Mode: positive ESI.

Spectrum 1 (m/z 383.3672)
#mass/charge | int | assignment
81.0705 | 4128 | C6H9+
93.0704 | 1120 | C7H9+
95.0860 | 2790 | C7H11+
107.0858 | 1626 | C8H11+
109.1013 | 2101 | C8H13+
121.1016 | 1199 | 
123.1170 | 1161 | C9H15+
133.1014 | 1012 | C10H13+
135.1170 | 2710 | C10H15+
147.1169 | 2201 | C11H15+
149.1328 | 1765 | C11H17+
161.1326 | 2737 | C12H17+
175.1486 | 2202 | C13H19+
189.1637 | 1627 | C14H21+
203.1799 | 1673 | C15H23+
215.1794 | 1211 | C16H23+
243.2109 | 1075 | C18H27+
383.3676 | 9999 | precursor
Result: The ion is C28H47+. (p = 1.00). RT = 6.9 min

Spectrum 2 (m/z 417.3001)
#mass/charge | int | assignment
81.0705 | 978 | C6H9+
83.0862 | 468 | C6H11+
95.0860 | 1019 | C7H11+
107.0861 | 528 | C8H11+
109.1019 | 712 | C8H13+
135.1169 | 493 | C10H15+
149.0961 | 1202 | C10H13O+
149.1329 | 484 | C11H17+
163.1114 | 646 | C11H15O+
165.0912 | 9999 | C10H13O2+
175.1119 | 561 | C12H15O+
177.0913 | 1265 | C11H13O2+
191.1064 | 1226 | C12H15O2+
199.1117 | 726 | C14H15O+
203.1062 | 1177 | C13H15O2+
205.1224 | 1800 | C13H17O2+
399.2881 | 2019 | 
417.2979 | 1306 | precursor
Result: The ion is C26H41O4+. Class: Prenol lipids. (p = 1.00). RT = 6.7 min

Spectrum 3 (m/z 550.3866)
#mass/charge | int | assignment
86.0971 | 1733 | C5H12N+
104.1075 | 8163 | C5H14NO+
125.0000 | 756 | C2H6O4P+
184.0735 | 9999 | C5H15NO4P+
532.3766 | 842 | C28H55NO6P+ loss of H2O
550.3864 | 2236 | precursor
Result: Fragments are those of a lysophosphatidylcholine. Mass fits LPC 20:1, C28H56NO7P, as [M+H]+. RT = 6.5 min

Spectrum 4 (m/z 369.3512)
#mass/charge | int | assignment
81.0705 | 4917 | C6H9+
83.0861 | 1163 | C6H11+
95.0861 | 2966 | C7H11+
107.0860 | 1555 | C8H11+
109.1016 | 2646 | C8H13+
121.1015 | 1363 | 
133.1014 | 1355 | C10H13+
135.1170 | 2431 | C10H15+
147.1169 | 2556 | C11H15+
149.1327 | 1787 | C11H17+
161.1327 | 2927 | C12H17+
175.1483 | 1986 | C13H19+
189.1638 | 1553 | C14H21+
203.1796 | 1376 | C15H23+
215.1796 | 1628 | C16H23+
243.2106 | 1365 | C18H27+
287.2733 | 1448 | C21H35+ loss of C6H10
369.3518 | 9999 | precursor
Result: The ion is C27H45+. Class: Steroids and steroid derivatives. (p = 1.00). RT = 6.8 min

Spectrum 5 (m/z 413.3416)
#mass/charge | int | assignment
81.0705 | 1926 | C6H9+
95.0862 | 3032 | C7H11+
107.0859 | 1752 | C8H11+
109.1019 | 2341 | C8H13+
119.0856 | 1290 | C9H11+
121.1012 | 1670 | 
135.1171 | 2246 | C10H15+
147.1170 | 2319 | C11H15+
149.1326 | 1378 | C11H17+
161.1326 | 2120 | C12H17+
175.1481 | 1203 | C13H19+
189.1637 | 1647 | C14H21+
203.1796 | 1666 | C15H23+
215.1799 | 2680 | C16H23+
229.1952 | 1211 | C17H25+
243.2118 | 1518 | C18H27+
257.2264 | 1503 | C19H29+
413.3409 | 9999 | precursor
Result: The ion is C28H45O2+. (p = 1.00). RT = 6.7 min

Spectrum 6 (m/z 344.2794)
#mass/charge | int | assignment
76.0400 | 9999 | C2H6NO2+
81.0705 | 1162 | C6H9+
83.0862 | 976 | C6H11+
93.0704 | 471 | C7H9+
95.0861 | 1191 | C7H11+
97.1017 | 1219 | C7H13+
107.0861 | 517 | C8H11+
109.1017 | 516 | C8H13+
111.1173 | 649 | C8H15+
121.1015 | 1439 | 
123.1171 | 431 | C9H15+
135.1171 | 1208 | C10H15+
149.1324 | 530 | C11H17+
233.2265 | 1008 | C17H29+
251.2371 | 695 | C17H31O+ loss of C2H7NO3
326.2693 | 4240 | C19H36NO3+ loss of H2O
344.2817 | 547 | precursor
Result: The ion is C19H38NO4+. (p = 1.00). RT = 6.5 min

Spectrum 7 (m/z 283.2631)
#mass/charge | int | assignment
81.0705 | 8285 | C6H9+
83.0861 | 9179 | C6H11+
85.1018 | 5634 | C6H13+
93.0704 | 5009 | C7H9+
95.0861 | 8979 | C7H11+
97.0653 | 4670 | C6H9O+
97.1017 | 8769 | C7H13+
107.0860 | 6181 | C8H11+
109.1016 | 5527 | C8H13+
121.1015 | 7489 | 
125.0964 | 3755 | C8H13O+
135.1170 | 9696 | C10H15+
139.1119 | 4321 | C9H15O+
149.1326 | 7841 | C11H17+
163.1482 | 5624 | 
177.1638 | 3903 | 
247.2421 | 9999 | C18H31+ loss of 2 H2O
265.2528 | 6161 | C18H33O+ loss of H2O
Result: The ion is C18H35O2+. (p = 1.00). RT = 6.7 min

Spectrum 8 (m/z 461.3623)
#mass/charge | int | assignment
81.0704 | 953 | C6H9+
83.0862 | 716 | C6H11+
95.0859 | 1157 | C7H11+
97.1016 | 633 | C7H13+
109.1016 | 859 | C8H13+
119.0858 | 555 | C9H11+
121.1016 | 573 | 
149.0961 | 4460 | C10H13O+
151.0758 | 846 | C9H11O2+
165.0911 | 9999 | C10H13O2+
177.0909 | 694 | C11H13O2+
191.1070 | 648 | C12H15O2+
201.1278 | 734 | C14H17O+
203.1071 | 892 | C13H15O2+
205.1223 | 1103 | C13H17O2+
221.1171 | 550 | C13H17O3+
425.3436 | 1531 | C29H45O2+ loss of 2 H2O
443.3503 | 665 | 
Result: The ion is C29H49O4+. Class: Prenol lipids. (p = 0.99). RT = 6.6 min

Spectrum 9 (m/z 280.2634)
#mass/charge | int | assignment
81.0706 | 8944 | C6H9+
83.0862 | 5175 | C6H11+
93.0705 | 2291 | C7H9+
95.0861 | 9999 | C7H11+
97.1018 | 3601 | C7H13+
107.0860 | 2761 | C8H11+
109.1016 | 6464 | C8H13+
119.0859 | 2495 | C9H11+
121.1015 | 3215 | 
123.1171 | 3554 | C9H15+
133.1015 | 3274 | C10H13+
147.1169 | 2719 | C11H15+
149.1325 | 2776 | C11H17+
161.1325 | 2663 | 
163.1482 | 2384 | C12H19+
245.2265 | 8319 | C18H29+ loss of H2O + NH3
263.2370 | 9926 | C18H31O+ loss of NH3
280.2635 | 8529 | precursor
Result: The ion is C18H34NO+. Class: Fatty Acyls. (p = 0.99). RT = 6.9 min

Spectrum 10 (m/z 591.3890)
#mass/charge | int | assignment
151.0755 | 9999 | C9H11O2+
175.0755 | 2213 | C11H11O2+
177.0911 | 625 | C11H13O2+
180.1018 | 792 | 
191.1068 | 3056 | C12H15O2+
205.1227 | 1150 | C13H17O2+
217.0860 | 1495 | C13H13O3+
247.0966 | 1003 | C14H15O4+
291.0867 | 773 | C15H15O6+
293.1028 | 464 | C15H17O6+
299.1385 | 421 | 
301.1547 | 1378 | 
480.3602 | 1158 | C32H48O3+•
Result: The ion is C34H55O8+. Class: Prenol lipids. (p = 0.95). RT = 6.6 min

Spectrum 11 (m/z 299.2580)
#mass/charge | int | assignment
81.0705 | 2427 | C6H9+
83.0862 | 2208 | C6H11+
85.1018 | 1268 | C6H13+
95.0861 | 3559 | C7H11+
97.1018 | 1849 | C7H13+
99.0809 | 398 | C6H11O+
109.1017 | 1863 | C8H13+
111.1171 | 715 | C8H15+
123.1169 | 904 | C9H15+
125.1329 | 370 | C9H17+
137.1322 | 674 | C10H17+
149.1323 | 406 | C11H17+
163.1481 | 377 | C12H19+
245.2265 | 521 | C18H29+ loss of 3 H2O
253.1953 | 676 | 
263.2372 | 551 | C18H31O+ loss of 2 H2O
281.2463 | 560 | 
299.2581 | 9999 | precursor
Result: C18H35O3+; most likely C18H34O3 as [M+H]+. No structure assigned. (p = 0.78). RT = 6.8 min.
Candidates for C18H34O3 [M+H]+, with the chance of each: FA 18:1+1O, CCCCCCCCC1OC1CCCCCCCC(=O)O 0.24; 10-Oxooctadecanoic acid, CCCCCCCCC(=O)CCCCCCCCC(=O)O 0.05; 12-Oxooctadecanoic acid, CCCCCCC(=O)CCCCCCCCCCC(=O)O 0.04; not listed 0.67

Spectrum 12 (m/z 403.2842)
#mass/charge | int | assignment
151.0755 | 9999 | C9H11O2+
177.0910 | 994 | C11H13O2+
191.1068 | 3515 | C12H15O2+
205.1226 | 1913 | C13H17O2+
385.2734 | 427 | C25H37O3+ loss of H2O
403.2853 | 413 | precursor
Result: The ion is C25H39O4+. (p = 1.00). RT = 6.9 min

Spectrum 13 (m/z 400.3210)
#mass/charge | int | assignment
81.0706 | 2881 | C6H9+
95.0861 | 3723 | C7H11+
107.0859 | 1589 | C8H11+
109.1016 | 2519 | C8H13+
121.1015 | 2396 | 
123.1170 | 1057 | C9H15+
135.1170 | 4121 | C10H15+
149.1326 | 3977 | C11H17+
163.1481 | 2600 | C12H19+
177.1638 | 1416 | C13H21+
189.1641 | 1110 | C14H21+
195.1380 | 1670 | C12H19O2+
209.1540 | 1123 | C13H21O2+
249.1846 | 1484 | C16H25O2+
263.2003 | 1351 | C17H27O2+
323.2736 | 4768 | C24H35+ loss of C2H7NO2
341.2838 | 3586 | C24H37O+ loss of C2H5NO
359.2945 | 9999 | C24H39O2+ loss of C2H3N
Result: The ion is C26H42NO2+. (p = 0.97). RT = 6.5 min

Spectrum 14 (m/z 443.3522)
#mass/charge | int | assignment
81.0705 | 1474 | C6H9+
95.0861 | 1272 | C7H11+
109.1016 | 914 | C8H13+
123.1168 | 648 | C9H15+
149.0962 | 1350 | C10H13O+
163.1118 | 976 | C11H15O+
165.0911 | 9999 | C10H13O2+
177.0911 | 929 | C11H13O2+
191.1072 | 425 | C12H15O2+
205.1224 | 815 | C13H17O2+
425.3405 | 509 | 
443.3532 | 1625 | precursor
Result: The ion is C29H47O3+. Class: Prenol lipids. (p = 1.00). RT = 6.7 min

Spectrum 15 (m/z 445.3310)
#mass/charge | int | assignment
81.0706 | 1385 | C6H9+
83.0861 | 483 | C6H11+
95.0860 | 1378 | C7H11+
109.1016 | 1032 | C8H13+
123.1171 | 762 | C9H15+
149.0962 | 5322 | C10H13O+
151.0751 | 1191 | C9H11O2+
165.0911 | 9999 | C10H13O2+
167.0704 | 4567 | C9H11O3+
189.0910 | 609 | C12H13O2+
203.1064 | 544 | C13H15O2+
205.1224 | 1005 | C13H17O2+
207.1016 | 432 | C12H15O3+
409.3083 | 409 | 
427.3139 | 1017 | 
445.3292 | 1476 | precursor
Result: Tentative composition C28H45O4+. (p = 0.78). RT = 6.8 min

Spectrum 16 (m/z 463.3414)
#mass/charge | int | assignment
81.0706 | 1909 | C6H9+
83.0862 | 666 | C6H11+
95.0859 | 1886 | C7H11+
109.1017 | 1720 | C8H13+
123.1169 | 1420 | C9H15+
137.1327 | 906 | C10H17+
149.0963 | 655 | C10H13O+
151.0756 | 1720 | C9H11O2+
165.0548 | 643 | C9H9O3+
165.0912 | 5937 | C10H13O2+
167.0704 | 9999 | C9H11O3+
189.0906 | 1609 | C12H13O2+
193.0860 | 597 | C11H13O3+
203.1067 | 798 | C13H15O2+
205.1227 | 1060 | C13H17O2+
207.1020 | 788 | C12H15O3+
427.3157 | 2383 | 
445.3265 | 3928 | 
Result: The ion is C28H47O5+. (p = 0.98). RT = 6.8 min

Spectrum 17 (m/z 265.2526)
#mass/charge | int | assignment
81.0706 | 3029 | C6H9+
83.0862 | 2768 | C6H11+
93.0705 | 1197 | C7H9+
95.0861 | 3833 | C7H11+
97.0653 | 698 | C6H9O+
97.1017 | 2693 | C7H13+
107.0861 | 1376 | C8H11+
109.1016 | 2593 | C8H13+
111.1173 | 1274 | C8H15+
121.1015 | 2724 | 
123.1172 | 1070 | C9H15+
135.1169 | 2780 | C10H15+
149.1328 | 1927 | C11H17+
163.1481 | 1318 | C12H19+
177.1638 | 849 | C13H21+ loss of C5H12O
191.1797 | 666 | C14H23+ loss of C4H10O
247.2422 | 5082 | C18H31+ loss of H2O
265.2528 | 9999 | precursor
Result: The ion is C18H33O+. Class: Fatty Acyls. (p = 1.00). RT = 6.7 min

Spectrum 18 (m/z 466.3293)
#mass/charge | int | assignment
84.0814 | 750 | C5H10N+
155.0105 | 586 | C3H8O5P+
294.3156 | 9999 | C20H40N+
312.3261 | 4953 | C20H42NO+
392.2928 | 541 | C20H43NO4P+ loss of C3H6O2
448.3187 | 2685 | C23H47NO5P+ loss of H2O
466.3297 | 2815 | precursor
Result: C23H49NO6P+; most likely C23H48NO6P as [M+H]+. No structure assigned. Class: Glycerophospholipids. (p = 0.97). RT = 6.5 min

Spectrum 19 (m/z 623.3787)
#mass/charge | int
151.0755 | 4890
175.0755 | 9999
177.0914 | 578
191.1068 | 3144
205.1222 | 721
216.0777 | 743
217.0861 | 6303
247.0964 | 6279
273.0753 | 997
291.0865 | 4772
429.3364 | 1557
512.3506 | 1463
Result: No confident match or formula. RT = 6.6 min

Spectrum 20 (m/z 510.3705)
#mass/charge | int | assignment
81.0705 | 680 | C6H9+
95.0860 | 762 | C7H11+
109.1016 | 743 | C8H13+
135.1169 | 894 | C10H15+
142.0265 | 9999 | C2H9NO4P+
147.1168 | 1256 | C11H15+
149.1326 | 432 | C11H17+
161.1325 | 1202 | C12H17+
175.1482 | 489 | C13H19+
369.3517 | 3008 | C27H45+ (*C1CCC2(C)C(=CCC3C2CCC2(C)C(C(C)CCCC(C)C)CCC32)C1)
Result: Level 2: C29H52NO4P | [M+H]+ | CC(C)CCCC(C)C1CCC2C3CC=C4CC(OP(=O)(O)OCCN)CCC4(C)C3CCC12C Isomers are not excluded. RT = 6.8 min

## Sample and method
Sample origin: Mus musculus
Acquired on: Q Exactive
Time: day 68
Method: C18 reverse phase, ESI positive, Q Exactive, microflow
Material: feces
Health: healthy
Treatment: normal diet (control)
Extract: methanol-water (4:1)
Project: 09182020 Mouse diet study microflow
Tags: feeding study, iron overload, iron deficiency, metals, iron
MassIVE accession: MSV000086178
